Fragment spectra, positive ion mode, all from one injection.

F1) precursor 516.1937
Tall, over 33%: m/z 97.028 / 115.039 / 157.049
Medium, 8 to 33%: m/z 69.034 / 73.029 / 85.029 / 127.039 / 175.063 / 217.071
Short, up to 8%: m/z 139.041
Composition C19H34NO15+; not identified further. (p = 0.99). RT 0.6 min.
Annotated peaks: 69.034: C4H5O+ | 73.029: C3H5O2+ | 85.029: C4H5O2+ | 97.028: C5H5O2+ | 115.039: C5H7O3+ | 127.039: C6H7O3+ | 157.049: C7H9O4+ | 217.071: C9H13O6+

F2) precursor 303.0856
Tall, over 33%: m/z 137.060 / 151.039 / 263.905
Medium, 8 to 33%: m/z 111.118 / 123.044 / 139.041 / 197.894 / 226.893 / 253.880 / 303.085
Likely formula C16H14O6 ([M+H]+, ion C16H15O6+). (p = 0.92). RT 0.7 min.
Annotated peaks: 123.044: C7H7O2+ | 137.060: C8H9O2+ | 151.039: C8H7O3+ | 303.085: C16H15O6+ precursor

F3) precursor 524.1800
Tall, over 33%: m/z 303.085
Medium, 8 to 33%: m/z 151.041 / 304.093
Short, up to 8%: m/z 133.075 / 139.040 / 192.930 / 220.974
Composition C24H30NO12+; not identified further. (p = 0.96). RT 0.8 min.
Annotated peaks: 139.040: C7H7O3+ | 303.085: C16H15O6+

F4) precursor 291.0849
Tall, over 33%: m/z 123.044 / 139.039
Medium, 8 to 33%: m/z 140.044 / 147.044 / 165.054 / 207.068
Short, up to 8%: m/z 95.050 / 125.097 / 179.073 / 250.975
C15H14O6, seen as [M+H]+. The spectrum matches epicatechin, Oc1ccc(C2Oc3cc(O)cc(O)c3CC2O)cc1O (MSI level 2). Ambiguous: 3`,4,4`,5,7-Pentahydroxyflavan (Oc1cc(O)c2c(c1)OC(c1ccc(O)c(O)c1)CC2O) fits too. RT 0.8 min.
Annotated peaks: 95.050: C6H7O+ | 123.044: C7H7O2+ | 139.039: C7H7O3+ | 147.044: C9H7O2+ | 165.054: C9H9O3+

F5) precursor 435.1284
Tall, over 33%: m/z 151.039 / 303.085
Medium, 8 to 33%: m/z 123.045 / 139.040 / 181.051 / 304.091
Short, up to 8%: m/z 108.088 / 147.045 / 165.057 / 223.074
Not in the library, but it fragments like a known compound (OCC1OC(Oc2cc(O)c3c(c2)OC(c2ccc(O)c(O)c2)C(O)C3)C(O)C1O) offset by +12.0000 = +C. So [M+H]+ of C21H22O10. The formula is firmer than the structure. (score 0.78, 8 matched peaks). RT 0.9 min.
Annotated peaks: 123.045: C7H7O2+ | 139.040: C7H7O3+ | 147.045: C9H7O2+ | 151.039: C8H7O3+ | 181.051: C9H9O4+ | 303.085: C16H15O6+

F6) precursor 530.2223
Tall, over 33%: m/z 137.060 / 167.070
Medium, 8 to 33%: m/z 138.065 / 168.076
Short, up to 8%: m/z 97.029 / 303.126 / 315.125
Likely formula C24H32O12 ([M+NH4]+, ion C24H36NO12+). (p = 0.99). RT 0.9 min.
Annotated peaks: 137.060: C8H9O2+ | 167.070: C9H11O3+ | 303.126: C10H23O10+

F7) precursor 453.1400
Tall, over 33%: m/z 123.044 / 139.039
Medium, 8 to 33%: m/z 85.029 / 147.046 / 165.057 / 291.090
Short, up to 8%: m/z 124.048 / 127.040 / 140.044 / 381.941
Likely formula C21H24O11 ([M+H]+, ion C21H25O11+). (p = 0.98). RT 0.9 min.
Annotated peaks: 85.029: C4H5O2+ | 123.044: C7H7O2+ | 127.040: C6H7O3+ | 139.039: C7H7O3+ | 147.046: C9H7O2+
Candidates for C21H24O11 [M+H]+, with the chance of each: Catechin 7-O-glucopyranoside, OCC1OC(Oc2cc(O)c3c(c2)OC(c2ccc(O)c(O)c2)C(O)C3)C(O)C(O)C1O 50% | Catechin-5-O-glucoside, OCC1OC(Oc2cc(O)cc3c2CC(O)C(c2ccc(O)c(O)c2)O3)C(O)C(O)C1O 17% | Catechin 4'-O-glucopyranoside, OCC1OC(Oc2ccc(C3Oc4cc(O)cc(O)c4CC3O)cc2O)C(O)C(O)C1O 7% | Catechin 3'-glucoside, OCC1OC(Oc2cc(C3Oc4cc(O)cc(O)c4CC3O)ccc2O)C(O)C(O)C1O 5% | other 21%

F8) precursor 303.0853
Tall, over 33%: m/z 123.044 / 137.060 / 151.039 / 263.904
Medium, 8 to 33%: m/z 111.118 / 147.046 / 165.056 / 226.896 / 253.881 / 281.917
Likely formula C16H14O6 ([M+H]+, ion C16H15O6+). (p = 0.91). RT 0.9 min.
Annotated peaks: 123.044: C7H7O2+ | 137.060: C8H9O2+ | 151.039: C8H7O3+ | 165.056: C9H9O3+

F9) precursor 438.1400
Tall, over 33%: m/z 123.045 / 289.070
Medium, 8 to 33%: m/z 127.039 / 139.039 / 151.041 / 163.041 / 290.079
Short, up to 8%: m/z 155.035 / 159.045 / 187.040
Likely formula C20H20O10 ([M+NH4]+, ion C20H24NO10+). (p = 0.97). RT 1.0 min.
Annotated peaks: 123.045: C7H7O2+ | 127.039: C6H7O3+ | 139.039: C7H7O3+ | 155.035: C7H7O4+ | 159.045: C10H7O2+ | 187.040: C11H7O3+ | 289.070: C15H13O6+

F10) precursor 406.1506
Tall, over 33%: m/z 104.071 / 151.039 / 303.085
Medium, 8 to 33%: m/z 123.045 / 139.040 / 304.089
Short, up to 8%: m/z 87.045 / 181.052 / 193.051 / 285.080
Likely formula C20H23NO8 ([M+H]+, ion C20H24NO8+). (p = 0.95). RT 1.0 min.
Annotated peaks: 87.045: C4H7O2+ | 104.071: C4H10NO2+ | 123.045: C7H7O2+ | 139.040: C7H7O3+ | 151.039: C8H7O3+ | 193.051: C10H9O4+ | 303.085: C16H15O6+
Candidates for C20H23NO8 [M+H]+, with the chance of each: O=C(O)CCCNCc1c(O)cc(O)c2c1OC(c1ccc(O)c(O)c1)C(O)C2 (in silico) 20% | other 80%

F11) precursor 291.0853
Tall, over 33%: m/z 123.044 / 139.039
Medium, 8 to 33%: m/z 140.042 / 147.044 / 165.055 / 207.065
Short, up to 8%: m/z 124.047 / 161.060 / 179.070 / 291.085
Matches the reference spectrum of epicatechin. Formula C15H14O6, ion [M+H]+, structure Oc1cc(O)c2c(c1)OC(c1ccc(O)c(O)c1)C(O)C2. Alternative with the same formula: 3`,4,4`,5,7-Pentahydroxyflavan (Oc1cc(O)c2c(c1)OC(c1ccc(O)c(O)c1)CC2O). RT 1.0 min.
Annotated peaks: 123.044: C7H7O2+ | 139.039: C7H7O3+ | 147.044: C9H7O2+ | 161.060: C10H9O2+ | 165.055: C9H9O3+ | 179.070: C10H11O3+ | 207.065: C11H11O4+ (loss of C4H4O2) | 291.085: C15H15O6+ precursor

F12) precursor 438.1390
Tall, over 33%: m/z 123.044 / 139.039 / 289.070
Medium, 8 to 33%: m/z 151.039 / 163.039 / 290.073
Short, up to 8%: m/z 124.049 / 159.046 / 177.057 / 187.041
Likely formula C20H20O10 ([M+NH4]+, ion C20H24NO10+). (p = 0.98). RT 1.2 min.
Annotated peaks: 123.044: C7H7O2+ | 139.039: C7H7O3+ | 151.039: C8H7O3+ | 159.046: C10H7O2+ | 163.039: C9H7O3+ | 289.070: C15H13O6+

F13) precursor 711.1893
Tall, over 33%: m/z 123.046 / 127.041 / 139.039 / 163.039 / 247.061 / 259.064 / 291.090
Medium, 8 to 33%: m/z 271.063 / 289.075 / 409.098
Likely formula C35H34O16 ([M+H]+, ion C35H35O16+). (p = 0.95). RT 1.2 min.
Annotated peaks: 123.046: C7H7O2+ | 127.041: C6H7O3+ | 139.039: C7H7O3+ | 163.039: C9H7O3+ | 247.061: C13H11O5+ | 259.064: C7H15O10+ | 271.063: C8H15O10+ | 289.075: C8H17O11+ | 291.090: C8H19O11+ | 409.098: C15H21O13+
Candidates for C35H34O16 [M+H]+, with the chance of each: Oc1cc(O)c2c(c1)OC(c1ccc(O)c(O)c1)C(OC1OCC(O)C(O)C1O)C2c1c(O)cc(O)c2c1OC(c1ccc(O)c(O)c1)C(O)C2 (in silico) 16% | Oc1cc(O)c2c(c1)OC(c1ccc(O)c(O)c1)C(O)C2c1c(OC2OCC(O)C(O)C2O)cc(O)c2c1OC(c1ccc(O)c(O)c1)C(O)C2 6% | other 78%

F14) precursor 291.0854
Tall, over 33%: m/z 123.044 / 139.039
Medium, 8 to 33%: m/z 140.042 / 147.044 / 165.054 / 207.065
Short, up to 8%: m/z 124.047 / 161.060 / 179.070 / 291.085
Level 2: epicatechin | C15H14O6 | [M+H]+ | Oc1cc(O)c2c(c1)OC(c1ccc(O)c(O)c1)C(O)C2 The spectrum does not separate it from 3`,4,4`,5,7-Pentahydroxyflavan (Oc1cc(O)c2c(c1)OC(c1ccc(O)c(O)c1)CC2O). RT 1.4 min.
Annotated peaks: 123.044: C7H7O2+ | 139.039: C7H7O3+ | 147.044: C9H7O2+ | 161.060: C10H9O2+ | 165.054: C9H9O3+ | 179.070: C10H11O3+ | 207.065: C11H11O4+ (loss of C4H4O2) | 291.085: C15H15O6+ precursor

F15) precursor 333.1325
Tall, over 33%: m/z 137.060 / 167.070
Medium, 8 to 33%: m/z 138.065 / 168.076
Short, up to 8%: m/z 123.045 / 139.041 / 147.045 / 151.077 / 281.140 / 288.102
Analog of Epiafzelechin Trimethyl Ether (COc1ccc(C2Oc3cc(OC)cc(OC)c3CC2O)cc1); mass difference +15.9949, +O. So [M+H]+ of C18H20O6. Most simply an extra oxygen (hydroxylated or oxidized form), position undetermined. The scaffold is a hypothesis. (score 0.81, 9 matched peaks). RT 1.5 min.
Annotated peaks: 123.045: C7H7O2+ | 137.060: C8H9O2+ | 151.077: C9H11O2+ | 167.070: C9H11O3+

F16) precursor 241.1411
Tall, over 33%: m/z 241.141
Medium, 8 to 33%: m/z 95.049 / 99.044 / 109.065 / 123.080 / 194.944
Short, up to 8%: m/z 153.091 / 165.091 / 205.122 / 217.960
Composition C13H21O4+; not identified further. (p = 0.99). RT 1.8 min.
Annotated peaks: 95.049: C6H7O+ | 99.044: C5H7O2+ | 109.065: C7H9O+ | 153.091: C9H13O2+ (loss of C4H8O2) | 165.091: C10H13O2+ (loss of C3H8O2) | 205.122: C13H17O2+ (loss of 2 H2O) | 241.141: C13H21O4+ precursor
Candidates for C13H20O4 [M+H]+, with the chance of each: tridecane-2,5,8,11-tetrone, CCC(=O)CCC(=O)CCC(=O)CCC(C)=O 9% | tridecane-2,5,8,12-tetrone, CC(=O)CCCC(=O)CCC(=O)CCC(C)=O 6% | tridecane-2,5,9,12-tetrone, CC(=O)CCC(=O)CCCC(=O)CCC(C)=O 6% | other 79%

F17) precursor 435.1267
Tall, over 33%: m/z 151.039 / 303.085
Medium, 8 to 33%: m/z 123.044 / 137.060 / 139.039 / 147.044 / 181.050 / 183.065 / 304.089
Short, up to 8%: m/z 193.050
Level 3: related to the [M+H]+ ion of a known compound, OCC1OC(Oc2cc(O)c3c(c2)OC(c2ccc(O)c(O)c2)C(O)C3)C(O)C1O, with +C (+12.0000 Da). Formula C21H22O10, [M+H]+. Treat the relationship as a lead only. RT 1.9 min.
Annotated peaks: 123.044: C7H7O2+ | 137.060: C8H9O2+ | 139.039: C7H7O3+ | 147.044: C9H7O2+ | 151.039: C8H7O3+ | 181.050: C9H9O4+ | 303.085: C16H15O6+

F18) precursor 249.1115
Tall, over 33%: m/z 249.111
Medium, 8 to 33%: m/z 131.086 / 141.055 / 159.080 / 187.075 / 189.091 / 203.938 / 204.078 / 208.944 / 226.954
Composition C14H17O4+; not identified further. (p = 0.99). RT 2.0 min.
Annotated peaks: 131.086: C10H11+ | 141.055: C7H9O3+ | 159.080: C11H11O+ (loss of C3H6O3) | 187.075: C12H11O2+ (loss of C2H6O2) | 189.091: C12H13O2+ (loss of C2H4O2) | 249.111: C14H17O4+ precursor

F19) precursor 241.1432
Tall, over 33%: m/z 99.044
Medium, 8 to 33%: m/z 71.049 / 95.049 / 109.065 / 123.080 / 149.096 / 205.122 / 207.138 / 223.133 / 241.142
Composition C13H21O4+; not identified further. (p = 0.99). RT 2.0 min.
Annotated peaks: 71.049: C4H7O+ | 95.049: C6H7O+ | 99.044: C5H7O2+ | 109.065: C7H9O+ | 149.096: C10H13O+ (loss of C3H8O3) | 205.122: C13H17O2+ (loss of 2 H2O) | 223.133: C13H19O3+ (loss of H2O) | 241.142: C13H21O4+ precursor
Candidates for C13H20O4 [M+H]+, with the chance of each: tridecane-2,5,8,11-tetrone, CCC(=O)CCC(=O)CCC(=O)CCC(C)=O 10% | tridecane-2,5,8,12-tetrone, CC(=O)CCCC(=O)CCC(=O)CCC(C)=O 6% | tridecane-2,5,9,12-tetrone, CC(=O)CCC(=O)CCCC(=O)CCC(C)=O 6% | other 78%

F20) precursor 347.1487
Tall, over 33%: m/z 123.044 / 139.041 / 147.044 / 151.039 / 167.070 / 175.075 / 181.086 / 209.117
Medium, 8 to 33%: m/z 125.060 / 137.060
Likely formula C19H22O6 ([M+H]+, ion C19H23O6+). (p = 0.92). RT 2.2 min.
Annotated peaks: 123.044: C7H7O2+ | 125.060: C7H9O2+ | 137.060: C8H9O2+ | 147.044: C9H7O2+ | 151.039: C8H7O3+ | 167.070: C9H11O3+ | 175.075: C11H11O2+ | 181.086: C10H13O3+ | 209.117: C12H17O3+

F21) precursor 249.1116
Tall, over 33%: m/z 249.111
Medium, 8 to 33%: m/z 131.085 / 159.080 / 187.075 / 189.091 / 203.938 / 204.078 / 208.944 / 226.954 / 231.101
Composition C14H17O4+; not identified further. (p = 1.00). RT 2.4 min.
Annotated peaks: 131.085: C10H11+ | 159.080: C11H11O+ (loss of C3H6O3) | 187.075: C12H11O2+ (loss of C2H6O2) | 189.091: C12H13O2+ (loss of C2H4O2) | 231.101: C14H15O3+ (loss of H2O) | 249.111: C14H17O4+ precursor

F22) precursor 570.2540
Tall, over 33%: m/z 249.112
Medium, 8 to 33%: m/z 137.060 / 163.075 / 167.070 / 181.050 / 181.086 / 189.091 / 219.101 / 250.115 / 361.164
Likely formula C27H36O12 ([M+NH4]+, ion C27H40NO12+). (p = 0.99). RT 2.5 min.
Annotated peaks: 137.060: C8H9O2+ | 163.075: C10H11O2+ | 167.070: C9H11O3+ | 181.050: C9H9O4+ | 181.086: C10H13O3+ | 189.091: C12H13O2+ | 219.101: C13H15O3+ | 249.112: C14H17O4+ | 361.164: C20H25O6+

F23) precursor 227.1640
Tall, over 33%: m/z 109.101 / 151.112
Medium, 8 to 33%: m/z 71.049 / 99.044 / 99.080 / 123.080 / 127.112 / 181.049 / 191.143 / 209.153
Composition C13H23O3+; not identified further. (p = 1.00). RT 2.5 min.
Annotated peaks: 71.049: C4H7O+ | 99.044: C5H7O2+ | 99.080: C6H11O+ | 109.101: C8H13+ | 127.112: C8H15O+ | 151.112: C10H15O+ (loss of C3H8O2) | 191.143: C13H19O+ (loss of 2 H2O) | 209.153: C13H21O2+ (loss of H2O)

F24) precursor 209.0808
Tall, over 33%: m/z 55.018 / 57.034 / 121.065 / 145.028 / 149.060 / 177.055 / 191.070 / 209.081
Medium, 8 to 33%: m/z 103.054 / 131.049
Level 3: C11H12O4 | [M+H]+ | Sinapaldehyde or isomer | COc1cc(C=CC=O)cc(OC)c1O. RT 2.6 min.
Annotated peaks: 55.018: C3H3O+ | 103.054: C8H7+ | 121.065: C8H9O+ (loss of C3H4O3) | 131.049: C9H7O+ (loss of C2H6O3) | 145.028: C9H5O2+ (loss of C2H8O2) | 149.060: C9H9O2+ (loss of C2H4O2) | 177.055: C10H9O3+ (loss of CH4O) | 191.070: C11H11O3+ (loss of H2O) | 209.081: C11H13O4+ precursor

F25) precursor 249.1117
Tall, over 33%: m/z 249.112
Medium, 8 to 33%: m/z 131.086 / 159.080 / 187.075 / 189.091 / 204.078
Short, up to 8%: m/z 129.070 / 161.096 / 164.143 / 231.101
Composition C14H17O4+; not identified further. (p = 1.00). RT 2.7 min.
Annotated peaks: 129.070: C10H9+ | 131.086: C10H11+ | 159.080: C11H11O+ (loss of C3H6O3) | 161.096: C11H13O+ (loss of C3H4O3) | 187.075: C12H11O2+ (loss of C2H6O2) | 189.091: C12H13O2+ (loss of C2H4O2) | 231.101: C14H15O3+ (loss of H2O) | 249.112: C14H17O4+ precursor

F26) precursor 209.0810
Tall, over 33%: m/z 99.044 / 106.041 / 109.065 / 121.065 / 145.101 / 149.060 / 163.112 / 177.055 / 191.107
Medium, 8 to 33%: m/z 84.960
Composition C11H13O4+; not identified further. (p = 1.00). RT 2.8 min.
Annotated peaks: 99.044: C5H7O2+ | 109.065: C7H9O+ | 121.065: C8H9O+ (loss of C3H4O3) | 149.060: C9H9O2+ (loss of C2H4O2) | 177.055: C10H9O3+ (loss of CH4O)

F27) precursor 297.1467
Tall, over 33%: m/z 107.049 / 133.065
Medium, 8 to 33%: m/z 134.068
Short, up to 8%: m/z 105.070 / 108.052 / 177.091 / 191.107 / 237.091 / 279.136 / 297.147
Composition C19H21O3+; not identified further. (p = 1.00). RT 2.8 min.
Annotated peaks: 105.070: C8H9+ | 107.049: C7H7O+ | 133.065: C9H9O+ | 177.091: C11H13O2+ | 191.107: C12H15O2+ | 237.091: C16H13O2+ (loss of C3H8O) | 279.136: C19H19O2+ (loss of H2O) | 297.147: C19H21O3+ precursor

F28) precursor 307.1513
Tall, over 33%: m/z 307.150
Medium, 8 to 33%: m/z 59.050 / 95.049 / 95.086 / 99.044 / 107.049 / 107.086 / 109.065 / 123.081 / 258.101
Composition C17H23O5+; not identified further. Possibly formed in the source. (p = 0.95). RT 2.8 min.
Annotated peaks: 59.050: C3H7O+ | 95.049: C6H7O+ | 95.086: C7H11+ | 99.044: C5H7O2+ | 107.049: C7H7O+ | 107.086: C8H11+ | 109.065: C7H9O+ | 307.150: C17H23O5+ precursor

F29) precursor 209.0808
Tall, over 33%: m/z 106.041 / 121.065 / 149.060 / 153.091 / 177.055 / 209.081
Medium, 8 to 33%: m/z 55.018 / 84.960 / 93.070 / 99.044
Composition C11H13O4+; not identified further. (p = 1.00). RT 2.9 min.
Annotated peaks: 55.018: C3H3O+ | 93.070: C7H9+ | 99.044: C5H7O2+ | 121.065: C8H9O+ (loss of C3H4O3) | 149.060: C9H9O2+ (loss of C2H4O2) | 153.091: C9H13O2+ (loss of C2O2) | 177.055: C10H9O3+ (loss of CH4O) | 209.081: C11H13O4+ precursor

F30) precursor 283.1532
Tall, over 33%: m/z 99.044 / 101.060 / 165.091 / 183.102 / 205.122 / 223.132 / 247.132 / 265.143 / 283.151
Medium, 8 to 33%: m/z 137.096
Composition C15H23O5+; not identified further. (p = 1.00). RT 3.0 min.
Annotated peaks: 99.044: C5H7O2+ | 101.060: C5H9O2+ | 137.096: C9H13O+ | 165.091: C10H13O2+ | 183.102: C10H15O3+ | 205.122: C13H17O2+ (loss of C2H6O3) | 223.132: C13H19O3+ (loss of C2H4O2) | 247.132: C15H19O3+ (loss of 2 H2O) | 265.143: C15H21O4+ (loss of H2O) | 283.151: C15H23O5+ precursor

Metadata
Sample origin: Homo sapiens
Instrument: Q Exactive
Preparation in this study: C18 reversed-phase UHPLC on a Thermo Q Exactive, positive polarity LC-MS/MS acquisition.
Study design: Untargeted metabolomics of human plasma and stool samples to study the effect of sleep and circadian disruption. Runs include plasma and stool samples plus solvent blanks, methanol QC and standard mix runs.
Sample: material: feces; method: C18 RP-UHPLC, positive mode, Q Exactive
Title: ONR HumanStudy
MassIVE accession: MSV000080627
